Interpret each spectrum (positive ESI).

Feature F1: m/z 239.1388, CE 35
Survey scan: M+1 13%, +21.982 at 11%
56.050 : 16 [C3H6N+ (C9H13NO3 lost)] | 148.112 : 8 [C10H14N+ (C2H5NO3 lost)] | 164.107 : 5 [C10H14NO+ (C2H5NO2 lost)] | 165.139 : 16 [C10H17N2+ (C2H2O3 lost)] | 166.123 : 7 [C10H16NO+ (C2H3NO2 lost)] | 176.107 : 10 [C11H14NO+ (CH5NO2 lost)] | 193.134 : 82 [C11H17N2O+ (CH2O2 lost)] | 194.117 : 5 [C11H16NO2+ (CH3NO lost)] | 212.128 : 14 [C11H18NO3+ (HCN lost)] | 217.015 : 4 | 221.128 : 22 [C12H17N2O2+ (H2O lost)] | 239.139 : 100 [precursor]
Interpretation: Ion formula C12H19N2O3+; adduct and structure open. Likely class: Carboxylic acids and derivatives. (p = 0.98). Observed at 197 s.
Candidates for C12H18N2O3 [M+H]+, with the chance of each: O=C(O)C1C2CNCC(C2)C2CCCC(=O)N21 4%; 2-amino-6-(2-formyl-5-methylpyrrol-1-yl)hexanoic acid, Cc1ccc(C=O)n1CCCCC(N)C(=O)O (in silico) 4%; O=C(O)C1CC2(CN1)CC1(CCCC1)NC2=O 3%; not listed 89%

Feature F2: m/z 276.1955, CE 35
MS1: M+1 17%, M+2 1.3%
57.071 : 14 [C4H9+] | 161.096 : 14 [C11H13O+ (C6H13NO lost)] | 177.127 : 10 [C12H17O+ (C5H9NO lost)] | 217.159 : 6 [C15H21O+ (C2H5NO lost)] | 220.133 : 6 [C13H18NO2+ (C4H8 lost)] | 233.190 : 14 [C16H25O+ (HNCO lost)] | 234.185 : 100 [C15H24NO+ (C2H2O lost)] | 259.169 : 4 | 276.195 : 35 [precursor]
Interpretation: Ion formula C17H26NO2+; adduct and structure open. (p = 0.93). Observed at 198 s.
Candidates for C17H25NO2 [M+H]+, with the chance of each: CC(C)(C)c1cc(C2CC(=O)N2)cc(C(C)(C)C)c1O (in silico) 10%; 3-(3,5-ditert-butyl-2-hydroxyphenyl)prop-2-enamide, CC(C)(C)c1cc(C=CC(N)=O)c(O)c(C(C)(C)C)c1 3%; not listed 87%

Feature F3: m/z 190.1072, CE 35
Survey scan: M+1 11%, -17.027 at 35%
70.066 : 4 [C4H8N+ (C4H8O4 lost)] | 98.060 : 40 [C5H8NO+ (C3H8O3 lost)] | 116.071 : 100 [C5H10NO2+ (C3H6O2 lost)] | 190.107 : 45 [precursor]
Interpretation: Ion formula C8H16NO4+; adduct and structure open. (p = 1.00). Observed at 199 s.

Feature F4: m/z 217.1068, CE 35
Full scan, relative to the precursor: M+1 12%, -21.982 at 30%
55.055 : 9 [C4H7+ (C6H10O5 lost)] | 83.050 : 19 [C5H7O+ (C5H10O4 lost)] | 87.044 : 4 [C4H7O2+ (C6H10O3 lost)] | 89.060 : 13 [C4H9O2+ (C6H8O3 lost)] | 95.050 : 5 [C6H7O+ (C4H10O4 lost)] | 96.053 : 5 | 101.060 : 17 [C5H9O2+ (C5H8O3 lost)] | 111.044 : 49 [C6H7O2+ (C4H10O3 lost)] | 113.060 : 4 [C6H9O2+ (C4H8O3 lost)] | 127.075 : 6 [C7H11O2+ (C3H6O3 lost)] | 129.055 : 29 [C6H9O3+ (C4H8O2 lost)] | 142.996 : 7 | 144.000 : 7 | 155.070 : 92 [C8H11O3+ (C2H6O2 lost)] | 161.026 : 5 | 173.081 : 80 [C8H13O4+ (C2H4O lost)] | 199.096 : 8 [C10H15O4+ (H2O lost)] | 217.107 : 100 [precursor]
Interpretation: Ion formula C10H17O5+; adduct and structure open. (p = 0.99). Observed at 202 s.

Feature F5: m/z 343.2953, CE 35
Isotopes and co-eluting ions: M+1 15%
240.232 : 100 [C15H30NO+ (C4H9NO2 lost)]
Interpretation: Lauramidopropyl betaine, C19H39N2O3, [M]+, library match (level 2). SMILES C[N+](C)(CCCNC(=O)CCCCCCCCCCC)CC(=O)O Branching and double-bond position are not determined by this spectrum. (Organic acids and derivatives / Carboxylic acids and derivatives). Observed at 202 s.

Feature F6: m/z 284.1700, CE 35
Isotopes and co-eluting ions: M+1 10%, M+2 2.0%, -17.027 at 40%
73.029 : 19 [C3H5O2+] | 89.060 : 7 [C4H9O2+ (C7H17NO5 lost)] | 99.044 : 100 [C5H7O2+ (C6H19NO5 lost)] | 117.055 : 14 [C5H9O3+ (C6H17NO4 lost)] | 161.081 : 13 | 239.139 : 9 | 249.133 : 20 [C11H21O6+ (H2O + NH3 lost)] | 267.144 : 16 [C11H23O7+ (NH3 lost)]
Interpretation: Ion formula C11H26NO7+; adduct and structure open. (p = 1.00). Observed at 203 s.

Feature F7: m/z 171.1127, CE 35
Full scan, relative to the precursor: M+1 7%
72.045 : 4 [C3H6NO+ (C5H9NO lost)] | 89.071 : 7 [C3H9N2O+ (C5H6O lost)] | 125.107 : 61 [C7H13N2+ (CH2O2 lost)] | 139.073 : 3 | 171.113 : 100 [precursor]
Interpretation: Likely formula C8H14N2O2 ([M+H]+, ion C8H15N2O2+). Likely class: Carboxylic acids and derivatives. (p = 0.85). Observed at 205 s.

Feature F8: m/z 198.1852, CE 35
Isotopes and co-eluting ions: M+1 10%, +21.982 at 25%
69.070 : 3 [C5H9+ (C7H15NO lost)] | 81.070 : 2 [C6H9+ (C6H15NO lost)] | 83.086 : 3 [C6H11+ (C6H13NO lost)] | 86.061 : 2 [C4H8NO+ (C8H16 lost)] | 88.015 : 1 | 93.070 : 2 [C7H9+ (C5H15NO lost)] | 95.061 : 2 | 95.086 : 2 [C7H11+ (C5H13NO lost)] | 103.918 : 1 | 131.140 : 1 | 152.071 : 2 | 158.085 : 1 | 180.102 : 2 | 181.159 : 1 [C12H21O+ (NH3 lost)] | 198.185 : 100 [precursor]
Interpretation: Ion formula C12H24NO+; adduct and structure open. (p = 0.95). Observed at 206 s.
Candidates for C12H23NO [M+H]+, with the chance of each: Azacyclotridecan-2-one, O=C1CCCCCCCCCCCN1 39%; N,5-dimethyl-2-propan-2-ylcyclohexane-1-carboxamide, CNC(=O)C1CC(C)CCC1C(C)C 3%; not listed 58%

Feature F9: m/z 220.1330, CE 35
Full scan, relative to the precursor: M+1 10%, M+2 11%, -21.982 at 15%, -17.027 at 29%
161.096 : 100 [C11H13O+ (C2H5NO lost)] | 164.107 : 5 [C10H14NO+ (C3H4O lost)] | 203.107 : 9 [C13H15O2+ (NH3 lost)]
Interpretation: Ion formula C13H18NO2+; adduct and structure open. (p = 0.98). Observed at 207 s.

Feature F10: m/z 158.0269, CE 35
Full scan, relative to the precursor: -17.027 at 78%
53.039 : 8 [C4H5+ (C2H3NO2S lost)] | 77.039 : 5 [C6H5+ phenyl] | 95.050 : 100 [C6H7O+ (HNOS lost)] | 105.045 : 34 | 141.000 : 59 [C6H5O2S+ (NH3 lost)]
Interpretation: Putatively Benzenesulfonamide (C6H7NO2S, [M+H]+): N=S(=O)(O)c1ccccc1. Observed at 207 s.

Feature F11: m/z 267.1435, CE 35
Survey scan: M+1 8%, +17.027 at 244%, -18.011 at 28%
73.029 : 16 [C3H5O2+ (C8H18O5 lost)] | 74.061 : 9 | 89.060 : 9 [C4H9O2+ (C7H14O5 lost)] | 98.985 : 6 | 99.045 : 100 [C5H7O2+ (C6H16O5 lost)] | 117.055 : 14 [C5H9O3+ (C6H14O4 lost)] | 120.081 : 8 | 161.081 : 9 [C7H13O4+ (C4H10O3 lost)] | 215.153 : 11 | 249.134 : 5 [C11H21O6+ (H2O lost)]
Interpretation: Likely formula C11H22O7 ([M+H]+, ion C11H23O7+). (p = 0.97). Observed at 208 s.
Candidates for C11H22O7 [M+H]+, with the chance of each: O=C(O)CCOCCOCCOCCOCCO (in silico) 4%; O=C(CCO)OCCOCCOCCOCCO (in silico) 3%; O=C(CCOCCO)OCCOCCOCCO (in silico) 3%; not listed 90%

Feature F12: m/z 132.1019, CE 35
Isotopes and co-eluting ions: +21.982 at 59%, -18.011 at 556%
64.004 : 12 | 70.066 : 23 [C4H8N+ (C2H6O2 lost)] | 86.097 : 38 [C5H12N+ (CH2O2 lost)] | 88.076 : 27 [C4H10NO+ (C2H4O lost)] | 114.092 : 30 [C6H12NO+ (H2O lost)] | 127.042 : 13 | 132.102 : 100 [precursor]
Interpretation: Ion formula C6H14NO2+; adduct and structure open. (p = 1.00). Observed at 208 s.

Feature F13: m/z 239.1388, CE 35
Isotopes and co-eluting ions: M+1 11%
56.050 : 15 [C3H6N+ (C9H13NO3 lost)] | 148.112 : 10 [C10H14N+ (C2H5NO3 lost)] | 149.096 : 4 [C10H13O+ (C2H6N2O2 lost)] | 164.107 : 6 [C10H14NO+ (C2H5NO2 lost)] | 165.139 : 14 [C10H17N2+ (C2H2O3 lost)] | 166.123 : 8 [C10H16NO+ (C2H3NO2 lost)] | 176.107 : 13 [C11H14NO+ (CH5NO2 lost)] | 193.134 : 84 [C11H17N2O+ (CH2O2 lost)] | 194.118 : 6 [C11H16NO2+ (CH3NO lost)] | 212.128 : 15 [C11H18NO3+ (HCN lost)] | 217.016 : 4 | 221.129 : 20 [C12H17N2O2+ (H2O lost)] | 239.139 : 100 [precursor]
Interpretation: Ion formula C12H19N2O3+; adduct and structure open. Likely class: Carboxylic acids and derivatives. (p = 0.98). Observed at 209 s.
Candidates for C12H18N2O3 [M+H]+, with the chance of each: O=C(O)C1C2CNCC(C2)C2CCCC(=O)N21 4%; 2-amino-6-(2-formyl-5-methylpyrrol-1-yl)hexanoic acid, Cc1ccc(C=O)n1CCCCC(N)C(=O)O (in silico) 4%; O=C(O)C1CC2(CN1)CC1(CCCC1)NC2=O 3%; not listed 89%

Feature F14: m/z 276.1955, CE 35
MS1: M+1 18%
57.071 : 15 [C4H9+] | 161.096 : 13 [C11H13O+ (C6H13NO lost)] | 177.127 : 11 [C12H17O+ (C5H9NO lost)] | 203.107 : 4 [C13H15O2+ (C4H11N lost)] | 217.159 : 8 [C15H21O+ (C2H5NO lost)] | 220.133 : 6 [C13H18NO2+ (C4H8 lost)] | 233.190 : 15 [C16H25O+ (HNCO lost)] | 234.185 : 100 [C15H24NO+ (C2H2O lost)] | 259.169 : 5 [C17H23O2+ (NH3 lost)] | 276.196 : 37 [precursor]
Interpretation: Ion formula C17H26NO2+; adduct and structure open. (p = 0.93). Observed at 210 s.
Candidates for C17H25NO2 [M+H]+, with the chance of each: CC(C)(C)c1cc(C2CC(=O)N2)cc(C(C)(C)C)c1O (in silico) 10%; 3-(3,5-ditert-butyl-2-hydroxyphenyl)prop-2-enamide, CC(C)(C)c1cc(C=CC(N)=O)c(O)c(C(C)(C)C)c1 3%; not listed 87%

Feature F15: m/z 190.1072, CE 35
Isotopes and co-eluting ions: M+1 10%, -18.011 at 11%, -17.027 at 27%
98.061 : 35 [C5H8NO+ (C3H8O3 lost)] | 116.071 : 100 [C5H10NO2+ (C3H6O2 lost)] | 190.107 : 41 [precursor]
Interpretation: Ion formula C8H16NO4+; adduct and structure open. Likely class: Carboxylic acids and derivatives. (p = 1.00). Observed at 211 s.

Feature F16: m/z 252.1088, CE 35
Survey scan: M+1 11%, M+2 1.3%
117.055 : 7 [C5H9O3+ (C5H5N5 lost)] | 136.062 : 100 [C5H6N5+ protonated adenine] | 252.109 : 10 [precursor]
Interpretation: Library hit: Deoxyadenosine; C10H13N5O3; [M+H]+; Nc1ncnc2c1ncn2C1CC(O)C(CO)O1. (Purine nucleosides). Observed at 212 s.

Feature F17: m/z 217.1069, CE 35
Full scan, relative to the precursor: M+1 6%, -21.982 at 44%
55.055 : 8 [C4H7+ (C6H10O5 lost)] | 57.071 : 9 [C4H9+ (C6H8O5 lost)] | 83.050 : 20 [C5H7O+ (C5H10O4 lost)] | 89.060 : 13 [C4H9O2+ (C6H8O3 lost)] | 95.050 : 5 [C6H7O+ (C4H10O4 lost)] | 96.053 : 10 | 101.060 : 22 [C5H9O2+ (C5H8O3 lost)] | 111.044 : 55 [C6H7O2+ (C4H10O3 lost)] | 129.055 : 33 [C6H9O3+ (C4H8O2 lost)] | 142.996 : 11 | 144.000 : 11 | 155.070 : 92 [C8H11O3+ (C2H6O2 lost)] | 160.023 : 6 | 161.026 : 9 | 161.096 : 6 | 173.081 : 78 [C8H13O4+ (C2H4O lost)] | 199.097 : 10 [C10H15O4+ (H2O lost)] | 217.107 : 100 [precursor]
Interpretation: Ion formula C10H17O5+; adduct and structure open. (p = 0.99). Observed at 213 s.

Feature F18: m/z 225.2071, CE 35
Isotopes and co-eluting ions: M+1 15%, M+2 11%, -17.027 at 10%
70.066 : 18 [C4H8N+ (C8H17N3 lost)] | 90.959 : 6 | 96.081 : 100 [C6H10N+ (C6H15N3 lost)] | 100.112 : 6 [C6H14N+ (C6H11N3 lost)] | 111.092 : 11 [C6H11N2+ (C6H14N2 lost)] | 113.108 : 7 [C6H13N2+ (C6H12N2 lost)] | 121.111 : 7 | 132.170 : 6 | 139.123 : 16 [C8H15N2+ (C4H10N2 lost)] | 180.175 : 8 | 184.889 : 9 | 191.022 : 7 | 203.796 : 5 | 207.113 : 6 | 208.170 : 11 | 208.181 : 59 [C12H22N3+ (NH3 lost)] | 225.207 : 70 [precursor]
Interpretation: Likely formula C12H24N4 ([M+H]+, ion C12H25N4+). (p = 0.90). Observed at 214 s.
Candidates for C12H24N4 [M+H]+, with the chance of each: CC1CC2NC(C)NC3NC(C)CC(N1)C23 14%; 5,12-dimethyl-1,4,8,11-tetrazacyclotetradeca-4,11-diene, CC1=NCCNCCC(C)=NCCNCC1 10%; CC1CC2NC(C)CC3NC(C)CC(N1)N32 4%; not listed 72%

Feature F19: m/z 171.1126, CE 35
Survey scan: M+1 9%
72.045 : 4 [C3H6NO+ (C5H9NO lost)] | 89.071 : 6 [C3H9N2O+ (C5H6O lost)] | 125.107 : 60 [C7H13N2+ (CH2O2 lost)] | 139.073 : 6 | 171.113 : 100 [precursor]
Interpretation: Ion formula C8H15N2O2+; adduct and structure open. (p = 0.99). Observed at 216 s.

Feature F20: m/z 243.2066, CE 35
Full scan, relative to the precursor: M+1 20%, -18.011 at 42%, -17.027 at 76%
62.893 : 7 | 67.026 : 8 | 67.055 : 10 [C5H7+ (C8H20N2O2 lost)] | 83.086 : 13 [C6H11+ (C7H16N2O2 lost)] | 93.070 : 7 [C7H9+ (C6H18N2O2 lost)] | 95.050 : 8 [C6H7O+ (C7H20N2O lost)] | 100.995 : 7 | 105.092 : 7 [C5H13O2+ (C8H14N2 lost)] | 114.092 : 100 [C6H12NO+ (C7H15NO lost)] | 137.849 : 6 | 144.910 : 7 | 152.059 : 6 | 180.175 : 13 [C12H22N+ (CH5NO2 lost)] | 181.178 : 12 | 225.160 : 10 | 226.180 : 59 [C13H24NO2+ (NH3 lost)] | 226.782 : 8 | 243.207 : 9 [precursor]
Interpretation: Ion formula C13H27N2O2+; adduct and structure open. (p = 0.92). Observed at 217 s.

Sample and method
Instrument: Q Exactive
Sample metadata: material: marine particulate matter on filter; dose: 90 nM; setting: Puget Sound seawater, 8 m depth, summer; time: 96 hours; treatment: 13C7,15N-labelled homarine; method: HILIC positive mode DDA; latitude and longitude as deposited: 48.15 N, 123.01 W
Project: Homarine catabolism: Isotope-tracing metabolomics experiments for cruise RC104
